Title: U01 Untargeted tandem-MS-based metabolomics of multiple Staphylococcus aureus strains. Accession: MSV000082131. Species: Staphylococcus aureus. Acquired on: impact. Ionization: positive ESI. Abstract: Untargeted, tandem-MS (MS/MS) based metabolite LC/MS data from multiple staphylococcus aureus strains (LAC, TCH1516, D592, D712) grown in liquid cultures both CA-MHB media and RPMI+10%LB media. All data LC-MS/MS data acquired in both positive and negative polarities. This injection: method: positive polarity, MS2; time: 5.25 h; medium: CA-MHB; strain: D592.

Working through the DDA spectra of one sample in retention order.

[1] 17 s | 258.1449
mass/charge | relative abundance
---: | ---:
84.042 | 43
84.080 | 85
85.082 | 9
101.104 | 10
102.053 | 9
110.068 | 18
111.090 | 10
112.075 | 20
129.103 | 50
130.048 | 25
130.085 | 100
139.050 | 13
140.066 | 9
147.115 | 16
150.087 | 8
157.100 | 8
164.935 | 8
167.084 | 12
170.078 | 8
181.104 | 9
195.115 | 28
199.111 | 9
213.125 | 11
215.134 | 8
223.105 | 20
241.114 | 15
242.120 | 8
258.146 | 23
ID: Composition C11H20N3O4+; not identified further.
Peak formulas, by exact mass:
  84.080 C5H10N+
  102.053 C4H8NO2+
  111.090 C6H11N2+
  112.075 C6H10NO+
  129.103 C6H13N2O+
  130.048 C5H8NO3+
  130.085 C6H12NO2+
  139.050 C6H7N2O2+
  150.087 C4H12N3O3+
  223.105 C11H15N2O3+
  258.146 C11H20N3O4+ precursor

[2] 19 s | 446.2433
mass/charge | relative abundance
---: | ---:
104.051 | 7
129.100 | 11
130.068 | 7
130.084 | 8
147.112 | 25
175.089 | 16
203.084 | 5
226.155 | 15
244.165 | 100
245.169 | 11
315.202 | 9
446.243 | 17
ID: Ion C19H36N5O5S+, likely [M+H]+ of C19H35N5O5S; structure open. Likely class: Polypeptides.
Peak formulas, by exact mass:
  104.051 C4H10NS+
  130.068 C6H12NS+
  147.112 C6H15N2O2+
  175.089 C7H15N2OS+
  226.155 C11H20N3O2+
  244.165 C11H22N3O3+
  315.202 C14H27N4O4+
  446.243 C19H36N5O5S+ precursor
Ranked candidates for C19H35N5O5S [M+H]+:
  CSCCC(N)C(=O)NC(C)C(=O)N1CCCC1C(=O)NC(CCCCN)C(=O)O (in silico) 0.21
  not listed 0.79

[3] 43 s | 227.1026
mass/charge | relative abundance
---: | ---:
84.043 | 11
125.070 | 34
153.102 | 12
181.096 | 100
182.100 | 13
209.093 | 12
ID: Composition C10H15N2O4+; not identified further. Likely class: Carboxylic acids and derivatives.
Peak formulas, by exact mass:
  84.043 C4H6NO+
  125.070 C6H9N2O+
  153.102 C8H13N2O+
  181.096 C9H13N2O2+
  209.093 C10H13N2O3+
